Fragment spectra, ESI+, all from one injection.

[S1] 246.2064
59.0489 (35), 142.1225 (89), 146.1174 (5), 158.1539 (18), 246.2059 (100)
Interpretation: The ion is C13H28NO3+. Estimated probability 0.99. RT = 4.7 min.
Fragment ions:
- 59.0489 = C3H7O+
- 142.1225 = C8H16NO+
- 146.1174 = C7H16NO2+
- 158.1539 = C9H20NO+ loss of C4H8O2
- 246.2059 = C13H28NO3+ precursor

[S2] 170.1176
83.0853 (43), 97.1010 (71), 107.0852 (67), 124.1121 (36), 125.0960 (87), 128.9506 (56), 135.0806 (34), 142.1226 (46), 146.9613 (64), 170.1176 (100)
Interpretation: The ion is C9H16NO2+. Estimated probability 1.00. RT = 5.5 min.
Ranked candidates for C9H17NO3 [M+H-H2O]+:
- 9-amino-9-oxononanoic acid, NC(=O)CCCCCCCC(=O)O, p=10%
- something else, p=90%
Fragment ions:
- 83.0853 = C6H11+ loss of C3H5NO2
- 97.1010 = C7H13+ loss of C2H3NO2
- 107.0852 = C8H11+ loss of CH5NO2
- 124.1121 = C8H14N+ loss of CH2O2
- 125.0960 = C8H13O+ loss of CH3NO
- 135.0806 = C9H11O+ loss of H2O + NH3
- 142.1226 = C8H16NO+ loss of CO
- 170.1176 = C9H16NO2+ precursor

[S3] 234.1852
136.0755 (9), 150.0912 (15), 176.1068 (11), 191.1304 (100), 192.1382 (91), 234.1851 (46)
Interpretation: Likely formula C15H23NO ([M+H]+, ion C15H24NO+). Estimated probability 0.98. RT = 5.6 min.
Fragment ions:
- 136.0755 = C8H10NO+ loss of C7H14
- 150.0912 = C9H12NO+ loss of C6H12
- 176.1068 = C11H14NO+ loss of C4H10
- 191.1304 = C12H17NO+•
- 192.1382 = C12H18NO+ loss of C3H6
- 234.1851 = C15H24NO+ precursor

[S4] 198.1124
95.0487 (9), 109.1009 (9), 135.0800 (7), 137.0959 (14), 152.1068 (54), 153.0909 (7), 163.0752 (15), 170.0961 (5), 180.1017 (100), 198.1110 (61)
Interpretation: Likely formula C10H15NO3 ([M+H]+, ion C10H16NO3+). Estimated probability 0.75. RT = 5.8 min.
Fragment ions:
- 95.0487 = C6H7O+
- 109.1009 = C8H13+ loss of C2H3NO3
- 135.0800 = C9H11O+ loss of CH5NO2
- 137.0959 = C9H13O+ loss of CH3NO2
- 152.1068 = C9H14NO+ loss of CH2O2
- 153.0909 = C9H13O2+ loss of CH3NO
- 163.0752 = C10H11O2+ loss of H2O + NH3
- 180.1017 = C10H14NO2+ loss of H2O
- 198.1110 = C10H16NO3+ precursor

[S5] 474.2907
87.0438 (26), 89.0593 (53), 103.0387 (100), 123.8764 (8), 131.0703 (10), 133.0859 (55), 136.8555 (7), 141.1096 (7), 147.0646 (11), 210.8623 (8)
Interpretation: Likely formula C20H40O11 ([M+NH4]+, ion C20H44NO11+). Estimated probability 0.96. RT = 5.8 min.
Ranked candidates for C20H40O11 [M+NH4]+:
- CCOC(=O)COCCOCCOCCOCCOCCOCCOCCOCCO (in silico), p=13%
- COC(=O)CCOCCOCCOCCOCCOCCOCCOCCOCCO, p=6%
- something else, p=81%
Fragment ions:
- 87.0438 = C4H7O2+
- 89.0593 = C4H9O2+
- 103.0387 = C4H7O3+
- 131.0703 = C6H11O3+
- 133.0859 = C6H13O3+
- 147.0646 = C6H11O4+

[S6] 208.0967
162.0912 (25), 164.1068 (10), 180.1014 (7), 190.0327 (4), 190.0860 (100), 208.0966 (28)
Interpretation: Likely formula C11H13NO3 ([M+H]+, ion C11H14NO3+). Estimated probability 0.84. RT = 6.5 min.
Fragment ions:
- 162.0912 = C10H12NO+ loss of CH2O2
- 164.1068 = C10H14NO+ loss of CO2
- 180.1014 = C10H14NO2+ loss of CO
- 190.0860 = C11H12NO2+ loss of H2O
- 208.0966 = C11H14NO3+ precursor

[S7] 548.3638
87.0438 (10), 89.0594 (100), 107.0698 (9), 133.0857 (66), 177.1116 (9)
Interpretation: Likely formula C24H50O12 ([M+NH4]+, ion C24H54NO12+). Likely class: Organooxygen compounds. Estimated probability 0.95. RT = 6.5 min.
Ranked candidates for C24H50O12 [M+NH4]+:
- CCOCCOCCOCCOCCOCCOCCOCCOCCOCCOCCOCCO (in silico), p=13%
- something else, p=87%
Fragment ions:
- 87.0438 = C4H7O2+
- 89.0594 = C4H9O2+
- 107.0698 = C4H11O3+
- 133.0857 = C6H13O3+
- 177.1116 = C8H17O4+

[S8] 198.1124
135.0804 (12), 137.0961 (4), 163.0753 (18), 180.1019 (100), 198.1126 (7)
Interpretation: Likely formula C10H15NO3 ([M+H]+, ion C10H16NO3+). Estimated probability 0.77. RT = 6.6 min.
Fragment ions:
- 135.0804 = C9H11O+ loss of CH5NO2
- 137.0961 = C9H13O+ loss of CH3NO2
- 163.0753 = C10H11O2+ loss of H2O + NH3
- 180.1019 = C10H14NO2+ loss of H2O
- 198.1126 = C10H16NO3+ precursor

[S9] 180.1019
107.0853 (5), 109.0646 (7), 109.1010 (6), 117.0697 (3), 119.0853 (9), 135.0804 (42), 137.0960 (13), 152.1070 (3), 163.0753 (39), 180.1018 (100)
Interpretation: The ion is C10H14NO2+. Estimated probability 1.00. RT = 6.7 min.
Fragment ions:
- 107.0853 = C8H11+ loss of C2H3NO2
- 109.0646 = C7H9O+ loss of C3H5NO
- 109.1010 = C8H13+ loss of C2HNO2
- 117.0697 = C9H9+ loss of CH5NO2
- 119.0853 = C9H11+ loss of CH3NO2
- 135.0804 = C9H11O+ loss of CH3NO
- 137.0960 = C9H13O+ loss of HNCO
- 152.1070 = C9H14NO+ loss of CO
- 163.0753 = C10H11O2+ loss of NH3
- 180.1018 = C10H14NO2+ precursor

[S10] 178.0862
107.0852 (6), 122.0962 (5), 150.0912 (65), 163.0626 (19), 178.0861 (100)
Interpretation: Likely formula C10H11NO2 ([M+H]+, ion C10H12NO2+). Estimated probability 0.78. RT = 6.7 min.
Fragment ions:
- 107.0852 = C8H11+ loss of C2HNO2
- 122.0962 = C8H12N+ loss of C2O2
- 150.0912 = C9H12NO+ loss of CO
- 163.0626 = C9H9NO2+•
- 178.0861 = C10H12NO2+ precursor

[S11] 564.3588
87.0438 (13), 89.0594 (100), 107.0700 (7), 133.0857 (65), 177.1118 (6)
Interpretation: Formula C24H50O13, ion [M+NH4]+. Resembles dodecaethylene glycol (OCCOCCOCCOCCOCCOCCOCCOCCOCCOCCOCCOCCO) but not peak for peak; possibly an isomer. Class: Organic oxygen compounds > Organooxygen compounds. RT = 6.9 min.
Fragment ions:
- 87.0438 = C4H7O2+
- 89.0594 = C4H9O2+
- 133.0857 = C6H13O3+
- 177.1118 = C8H17O4+

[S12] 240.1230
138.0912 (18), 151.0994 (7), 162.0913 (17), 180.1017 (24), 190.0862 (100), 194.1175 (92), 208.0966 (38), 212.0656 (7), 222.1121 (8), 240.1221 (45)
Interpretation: Likely formula C12H17NO4 ([M+H]+, ion C12H18NO4+). Estimated probability 0.98. RT = 7.1 min.
Fragment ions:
- 138.0912 = C8H12NO+
- 162.0913 = C10H12NO+ loss of C2H6O3
- 180.1017 = C10H14NO2+ loss of C2H4O2
- 190.0862 = C11H12NO2+ loss of CH6O2
- 194.1175 = C11H16NO2+ loss of CH2O2
- 208.0966 = C11H14NO3+ loss of CH4O
- 222.1121 = C12H16NO3+ loss of H2O
- 240.1221 = C12H18NO4+ precursor

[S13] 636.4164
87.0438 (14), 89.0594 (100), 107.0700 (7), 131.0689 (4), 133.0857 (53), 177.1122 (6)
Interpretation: Likely formula C28H58O14 ([M+NH4]+, ion C28H62NO14+). Likely class: Organooxygen compounds. Estimated probability 0.93. RT = 7.2 min.
Ranked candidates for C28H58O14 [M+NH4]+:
- CCOCCOCCOCCOCCOCCOCCOCCOCCOCCOCCOCCOCCOCCO, p=19%
- OCCOCCOCCOCCOCCOCCOCCCCOCCOCCOCCOCCOCCOCCO (in silico), p=13%
- something else, p=68%
Fragment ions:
- 87.0438 = C4H7O2+
- 89.0594 = C4H9O2+
- 107.0700 = C4H11O3+
- 133.0857 = C6H13O3+
- 177.1122 = C8H17O4+

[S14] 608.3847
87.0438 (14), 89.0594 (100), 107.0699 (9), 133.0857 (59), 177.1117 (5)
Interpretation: Level 3: C26H54O14 | [M+NH4]+ | HO-PEG13-OH or isomer | OCCOCCOCCOCCOCCOCCOCCOCCOCCOCCOCCOCCOCCO. RT = 7.2 min.
Fragment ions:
- 87.0438 = C4H7O2+
- 89.0594 = C4H9O2+
- 133.0857 = C6H13O3+
- 177.1117 = C8H17O4+

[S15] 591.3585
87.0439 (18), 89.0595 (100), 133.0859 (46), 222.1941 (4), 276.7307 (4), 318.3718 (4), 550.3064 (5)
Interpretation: HO-PEG13-OH, OCCOCCOCCOCCOCCOCCOCCOCCOCCOCCOCCOCCOCCO; C26H54O14, [M+H]+. No standard was run. Likely class: Organooxygen compounds. Estimated probability 0.94. RT = 7.2 min.
Ranked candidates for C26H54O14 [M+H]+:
- HO-PEG13-OH, OCCOCCOCCOCCOCCOCCOCCOCCOCCOCCOCCOCCOCCO, p=94%
- something else, p=6%
Fragment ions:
- 87.0439 = C4H7O2+
- 89.0595 = C4H9O2+ from *CCOCCO
- 133.0859 = C6H13O3+ from *CCOCCOCCO

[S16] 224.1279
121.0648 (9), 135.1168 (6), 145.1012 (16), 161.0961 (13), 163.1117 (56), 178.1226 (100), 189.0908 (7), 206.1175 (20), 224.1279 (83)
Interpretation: The ion is C12H18NO3+. Estimated probability 1.00. RT = 7.3 min.
Fragment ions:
- 121.0648 = C8H9O+
- 135.1168 = C10H15+ loss of C2H3NO3
- 145.1012 = C11H13+ loss of CH5NO3
- 161.0961 = C11H13O+ loss of CH5NO2
- 163.1117 = C11H15O+ loss of CH3NO2
- 178.1226 = C11H16NO+ loss of CH2O2
- 189.0908 = C12H13O2+ loss of H2O + NH3
- 206.1175 = C12H16NO2+ loss of H2O
- 224.1279 = C12H18NO3+ precursor

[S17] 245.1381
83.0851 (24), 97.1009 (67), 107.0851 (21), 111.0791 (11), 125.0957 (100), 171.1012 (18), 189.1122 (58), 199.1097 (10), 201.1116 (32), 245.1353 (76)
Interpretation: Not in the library, but it fragments like Diethyl 2-methyl-3-oxosuccinate (CCOC(=O)C(=O)C(C)C(=O)OCC) offset by +42.0470 = +C3H6. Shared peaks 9, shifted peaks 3. Formula C12H20O5, [M+H]+. The scaffold is a hypothesis. RT = 7.4 min.
Fragment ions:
- 83.0851 = C6H11+
- 97.1009 = C7H13+
- 107.0851 = C8H11+
- 125.0957 = C8H13O+
- 171.1012 = C9H15O3+ loss of C3H6O2
- 189.1122 = C9H17O4+ loss of C3H4O
- 245.1353 = C12H21O5+ precursor

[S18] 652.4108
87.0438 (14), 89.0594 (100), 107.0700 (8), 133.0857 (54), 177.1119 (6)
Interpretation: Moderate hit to HO-PEG14-OH, OCCOCCOCCOCCOCCOCCOCCOCCOCCOCCOCCOCCOCCOCCO; C28H58O15 as [M+NH4]+. The formula is firmer than the structure. RT = 7.5 min.
Fragment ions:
- 87.0438 = C4H7O2+
- 89.0594 = C4H9O2+
- 133.0857 = C6H13O3+
- 177.1119 = C8H17O4+

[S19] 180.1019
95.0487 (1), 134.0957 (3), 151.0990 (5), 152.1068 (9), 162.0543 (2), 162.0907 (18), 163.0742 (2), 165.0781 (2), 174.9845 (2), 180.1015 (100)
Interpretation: Likely formula C10H13NO2 ([M+H]+, ion C10H14NO2+). Estimated probability 0.96. RT = 7.6 min.
Fragment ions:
- 95.0487 = C6H7O+ loss of C4H7NO
- 134.0957 = C9H12N+ loss of CH2O2
- 151.0990 = C9H13NO+•
- 152.1068 = C9H14NO+ loss of CO
- 162.0907 = C10H12NO+ loss of H2O
- 163.0742 = C10H11O2+ loss of NH3
- 165.0781 = C9H11NO2+•
- 180.1015 = C10H14NO2+ precursor

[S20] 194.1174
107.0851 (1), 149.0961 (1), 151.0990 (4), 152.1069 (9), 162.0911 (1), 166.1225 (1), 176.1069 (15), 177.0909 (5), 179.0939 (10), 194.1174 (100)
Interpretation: Likely formula C11H15NO2 ([M+H]+, ion C11H16NO2+). Estimated probability 0.99. RT = 7.7 min.
Fragment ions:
- 107.0851 = C8H11+ loss of C3H5NO2
- 149.0961 = C10H13O+ loss of CH3NO
- 151.0990 = C9H13NO+•
- 152.1069 = C9H14NO+ loss of C2H2O
- 162.0911 = C10H12NO+ loss of CH4O
- 166.1225 = C10H16NO+ loss of CO
- 176.1069 = C11H14NO+ loss of H2O
- 177.0909 = C11H13O2+ loss of NH3
- 179.0939 = C10H13NO2+•
- 194.1174 = C11H16NO2+ precursor

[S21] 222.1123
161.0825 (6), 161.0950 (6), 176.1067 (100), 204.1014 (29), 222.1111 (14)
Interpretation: Likely formula C12H15NO3 ([M+H]+, ion C12H16NO3+). Estimated probability 0.86. RT = 7.9 min.
Fragment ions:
- 161.0950 = C11H13O+ loss of CH3NO2
- 176.1067 = C11H14NO+ loss of CH2O2
- 204.1014 = C12H14NO2+ loss of H2O
- 222.1111 = C12H16NO3+ precursor

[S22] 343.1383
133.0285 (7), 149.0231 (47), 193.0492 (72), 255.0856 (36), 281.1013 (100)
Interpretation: Likely formula C16H22O8 ([M+H]+, ion C16H23O8+). Likely class: Benzene and substituted derivatives. Estimated probability 1.00. RT = 8.0 min.
Ranked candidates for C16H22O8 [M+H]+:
- bis[2-(2-hydroxyethoxy)ethyl] benzene-1,3-dicarboxylate, O=C(OCCOCCO)c1cccc(C(=O)OCCOCCO)c1, p=11%
- bis[2-(2-hydroxyethoxy)ethyl] benzene-1,4-dicarboxylate, O=C(OCCOCCO)c1ccc(C(=O)OCCOCCO)cc1, p=10%
- something else, p=79%
Fragment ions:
- 133.0285 = C8H5O2+
- 149.0231 = C8H5O3+
- 193.0492 = C10H9O4+
- 255.0856 = C12H15O6+ loss of C4H8O2
- 281.1013 = C14H17O6+ loss of C2H6O2

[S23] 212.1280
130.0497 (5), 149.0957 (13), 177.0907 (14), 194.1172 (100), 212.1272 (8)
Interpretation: Likely formula C11H17NO3 ([M+H]+, ion C11H18NO3+). Estimated probability 0.91. RT = 8.1 min.
Ranked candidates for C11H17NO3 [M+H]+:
- 5-(2-amino-1-hydroxy-3-methylbutyl)benzene-1,3-diol, CC(C)C(N)C(O)c1cc(O)cc(O)c1, p=13%
- Methoxamine, COc1ccc(OC)c(C(O)C(C)N)c1, p=8%
- something else, p=79%
Fragment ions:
- 130.0497 = C5H8NO3+ loss of C6H10
- 149.0957 = C10H13O+ loss of CH5NO2
- 177.0907 = C11H13O2+ loss of H2O + NH3
- 194.1172 = C11H16NO2+ loss of H2O
- 212.1272 = C11H18NO3+ precursor

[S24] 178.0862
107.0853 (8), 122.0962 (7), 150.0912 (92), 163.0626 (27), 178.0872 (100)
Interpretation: The ion is C10H12NO2+. Estimated probability 1.00. RT = 8.2 min.
Fragment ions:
- 107.0853 = C8H11+ loss of C2HNO2
- 122.0962 = C8H12N+ loss of C2O2
- 150.0912 = C9H12NO+ loss of CO
- 163.0626 = C9H9NO2+•
- 178.0872 = C10H12NO2+ precursor

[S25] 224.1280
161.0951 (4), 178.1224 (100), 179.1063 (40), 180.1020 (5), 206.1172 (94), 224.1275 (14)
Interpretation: The ion is C12H18NO3+. Estimated probability 1.00. RT = 8.5 min.
Fragment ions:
- 161.0951 = C11H13O+ loss of CH5NO2
- 178.1224 = C11H16NO+ loss of CH2O2
- 179.1063 = C11H15O2+ loss of CH3NO
- 180.1020 = C10H14NO2+ loss of C2H4O
- 206.1172 = C12H16NO2+ loss of H2O
- 224.1275 = C12H18NO3+ precursor

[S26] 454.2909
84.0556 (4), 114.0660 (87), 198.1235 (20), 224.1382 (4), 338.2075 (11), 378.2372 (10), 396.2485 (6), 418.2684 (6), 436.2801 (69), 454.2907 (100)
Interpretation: Likely formula C23H39N3O6 ([M+H]+, ion C23H40N3O6+). Estimated probability 0.77. RT = 8.5 min.
Fragment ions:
- 84.0556 = C3H6N3+
- 114.0660 = C4H8N3O+
- 198.1235 = C9H16N3O2+
- 224.1382 = C11H18N3O2+
- 338.2075 = C17H28N3O4+
- 378.2372 = C20H32N3O4+ loss of C3H8O2
- 396.2485 = C20H34N3O5+ loss of C3H6O
- 418.2684 = C23H36N3O4+ loss of 2 H2O
- 436.2801 = C23H38N3O5+ loss of H2O
- 454.2907 = C23H40N3O6+ precursor

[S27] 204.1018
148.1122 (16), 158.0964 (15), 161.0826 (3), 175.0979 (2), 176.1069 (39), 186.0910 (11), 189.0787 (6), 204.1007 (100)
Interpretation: The ion is C12H14NO2+. Estimated probability 1.00. RT = 8.8 min.
Fragment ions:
- 148.1122 = C10H14N+ loss of C2O2
- 158.0964 = C11H12N+ loss of CH2O2
- 176.1069 = C11H14NO+ loss of CO
- 186.0910 = C12H12NO+ loss of H2O
- 189.0787 = C11H11NO2+•
- 204.1007 = C12H14NO2+ precursor

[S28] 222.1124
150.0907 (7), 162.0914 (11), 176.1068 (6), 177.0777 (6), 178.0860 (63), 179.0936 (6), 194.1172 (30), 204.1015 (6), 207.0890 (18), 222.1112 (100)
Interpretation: The ion is C12H16NO3+. Estimated probability 0.99. RT = 8.8 min.
Fragment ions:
- 150.0907 = C9H12NO+ loss of C3H4O2
- 162.0914 = C10H12NO+ loss of C2H4O2
- 176.1068 = C11H14NO+ loss of CH2O2
- 178.0860 = C10H12NO2+ loss of C2H4O
- 194.1172 = C11H16NO2+ loss of CO
- 204.1015 = C12H14NO2+ loss of H2O
- 207.0890 = C11H13NO3+•
- 222.1112 = C12H16NO3+ precursor

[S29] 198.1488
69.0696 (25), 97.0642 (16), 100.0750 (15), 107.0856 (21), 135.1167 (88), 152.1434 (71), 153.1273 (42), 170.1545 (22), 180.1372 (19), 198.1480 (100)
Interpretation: The ion is C11H20NO2+. Estimated probability 1.00. RT = 8.9 min.
Ranked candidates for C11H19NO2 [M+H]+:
- azacyclododecane-2,12-dione, O=C1CCCCCCCCCC(=O)N1, p=11%
- something else, p=89%
Fragment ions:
- 69.0696 = C5H9+
- 97.0642 = C6H9O+
- 100.0750 = C5H10NO+ loss of C6H10O
- 107.0856 = C8H11+ loss of C3H9NO2
- 135.1167 = C10H15+ loss of CH5NO2
- 152.1434 = C10H18N+ loss of CH2O2
- 153.1273 = C10H17O+ loss of CH3NO
- 170.1545 = C10H20NO+ loss of CO
- 180.1372 = C11H18NO+ loss of H2O
- 198.1480 = C11H20NO2+ precursor

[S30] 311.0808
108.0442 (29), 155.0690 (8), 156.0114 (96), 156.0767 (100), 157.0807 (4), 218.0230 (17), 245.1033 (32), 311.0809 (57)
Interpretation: Neutral formula C12H14N4O4S ([M+H]+); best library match Sulfadimethoxine, SMILES COc1cc(NS(=O)(=O)c2ccc(N)cc2)nc(OC)n1. Belongs to Benzene and substituted derivatives. RT = 9.1 min.
Fragment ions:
- 108.0442 = C6H6NO+
- 156.0114 = C6H6NO2S+ from *S(=O)(=O)c1ccc(N)cc1
- 156.0767 = C6H10N3O2+ from *Nc1cc(OC)nc(OC)n1
- 218.0230 = C6H8N3O4S+ from *S(=O)(=O)Nc1cc(OC)nc(OC)n1
- 245.1033 = C12H13N4O2+ loss of H2O2S
- 311.0809 = C12H15N4O4S+ precursor

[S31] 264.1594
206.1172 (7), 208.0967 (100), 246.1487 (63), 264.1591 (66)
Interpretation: Likely formula C15H21NO3 ([M+H]+, ion C15H22NO3+). Estimated probability 0.85. RT = 9.3 min.
Fragment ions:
- 206.1172 = C12H16NO2+ loss of C3H6O
- 208.0967 = C11H14NO3+ loss of C4H8
- 246.1487 = C15H20NO2+ loss of H2O
- 264.1591 = C15H22NO3+ precursor

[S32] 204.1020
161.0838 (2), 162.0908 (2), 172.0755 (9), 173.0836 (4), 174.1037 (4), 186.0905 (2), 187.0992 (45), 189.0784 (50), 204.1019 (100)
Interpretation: The ion is C12H14NO2+. Estimated probability 0.99. RT = 9.5 min.
Fragment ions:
- 162.0908 = C10H12NO+ loss of C2H2O
- 172.0755 = C11H10NO+ loss of CH4O
- 186.0905 = C12H12NO+ loss of H2O
- 187.0992 = C12H13NO+•
- 189.0784 = C11H11NO2+•
- 204.1019 = C12H14NO2+ precursor

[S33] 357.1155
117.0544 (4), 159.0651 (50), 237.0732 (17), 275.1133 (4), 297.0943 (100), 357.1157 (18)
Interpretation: Likely formula C14H22O9 ([M+Na]+, ion C14H22NaO9+). Estimated probability 1.00. RT = 9.8 min.
Ranked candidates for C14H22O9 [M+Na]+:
- [2-acetyloxy-3-(2,3-diacetyloxypropoxy)propyl] acetate, CC(=O)OCC(COCC(COC(C)=O)OC(C)=O)OC(C)=O, p=43%
- CC(=O)OCC(COC(C)=O)OCC(COC(C)=O)OC(C)=O, p=13%
- CC(=O)OCC(COC(C)=O)OC(COC(C)=O)COC(C)=O, p=9%
- something else, p=35%
Fragment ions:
- 117.0544 = C5H9O3+
- 159.0651 = C7H11O4+
- 237.0732 = C10H14NaO5+
- 297.0943 = C12H18NaO7+ loss of C2H4O2
- 357.1157 = C14H22NaO9+ precursor

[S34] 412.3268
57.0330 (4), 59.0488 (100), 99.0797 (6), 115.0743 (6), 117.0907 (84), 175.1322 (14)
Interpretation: Likely formula C20H42O7 ([M+NH4]+, ion C20H46NO7+). Likely class: Organooxygen compounds. Estimated probability 0.99. RT = 10.1 min.
Ranked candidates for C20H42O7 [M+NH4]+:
- CCOC(C)COC(C)COC(C)COC(C)COC(C)COC(C)CO, p=24%
- CCOCC(C)OCC(C)OCC(C)OCC(C)OCC(C)OCC(C)O, p=20%
- something else, p=56%
Fragment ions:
- 57.0330 = C3H5O+
- 59.0488 = C3H7O+
- 99.0797 = C6H11O+
- 115.0743 = C6H11O2+
- 117.0907 = C6H13O2+
- 175.1322 = C9H19O3+

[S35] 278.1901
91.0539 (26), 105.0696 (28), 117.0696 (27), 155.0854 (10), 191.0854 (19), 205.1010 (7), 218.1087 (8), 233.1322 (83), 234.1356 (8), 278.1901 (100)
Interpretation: Neutral formula C20H23N ([M+H]+); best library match Amitriptyline, SMILES c12ccccc1C(=CCCN(C)C)c1ccccc1CC2. Class: Dibenzocycloheptenes. RT = 10.2 min.
Fragment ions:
- 91.0539 = C7H7+ benzyl/tropylium
- 105.0696 = C8H9+
- 117.0696 = C9H9+
- 155.0854 = C12H11+
- 191.0854 = C15H11+ loss of C5H13N
- 205.1010 = C16H13+ from *C=C1c2ccccc2CCc2ccccc21
- 233.1322 = C18H17+ loss of C2H7N
- 278.1901 = C20H24N+ precursor

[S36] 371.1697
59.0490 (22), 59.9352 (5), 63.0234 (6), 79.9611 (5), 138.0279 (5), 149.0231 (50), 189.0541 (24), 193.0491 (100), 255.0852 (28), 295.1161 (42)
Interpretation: Likely formula C18H26O8 ([M+H]+, ion C18H27O8+). Likely class: Benzene and substituted derivatives. Estimated probability 0.94. RT = 10.3 min.
Fragment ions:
- 59.0490 = C3H7O+
- 63.0234 = C5H3+
- 149.0231 = C8H5O3+
- 189.0541 = C11H9O3+
- 193.0491 = C10H9O4+
- 255.0852 = C12H15O6+
- 295.1161 = C15H19O6+ loss of C3H8O2

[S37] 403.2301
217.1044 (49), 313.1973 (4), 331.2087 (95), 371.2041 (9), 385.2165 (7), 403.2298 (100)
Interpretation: Likely formula C18H36O8 ([M+Na]+, ion C18H36NaO8+). Likely class: Carboxylic acids and derivatives. Estimated probability 0.96. RT = 10.3 min.
Ranked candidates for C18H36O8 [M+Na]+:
- CCC(C)COCCOCCOCCOCCOCCOCCC(=O)O, p=9%
- CCCCCOCCOCCOCCOCCOCCOCCC(=O)O, p=5%
- something else, p=86%
Fragment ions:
- 217.1044 = C8H18NaO5+
- 313.1973 = C15H30NaO5+ loss of C3H6O3
- 331.2087 = C15H32NaO6+ loss of C3H4O2
- 371.2041 = C17H32NaO7+ loss of CH4O
- 403.2298 = C18H36NaO8+ precursor

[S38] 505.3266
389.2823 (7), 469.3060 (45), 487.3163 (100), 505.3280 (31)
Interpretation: Likely formula C28H44N2O6 ([M+H]+, ion C28H45N2O6+). Estimated probability 0.91. RT = 10.4 min.
Fragment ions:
- 469.3060 = C28H41N2O4+ loss of 2 H2O
- 487.3163 = C28H43N2O5+ loss of H2O
- 505.3280 = C28H45N2O6+ precursor

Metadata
Source given for the study: environmental samples
Acquired on: Q Exactive
Preparation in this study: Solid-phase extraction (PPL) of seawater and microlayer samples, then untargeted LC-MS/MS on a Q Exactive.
Material: filter
Extract: solid-phase extraction (PPL)
Setting: seaspray mesocosm
Study: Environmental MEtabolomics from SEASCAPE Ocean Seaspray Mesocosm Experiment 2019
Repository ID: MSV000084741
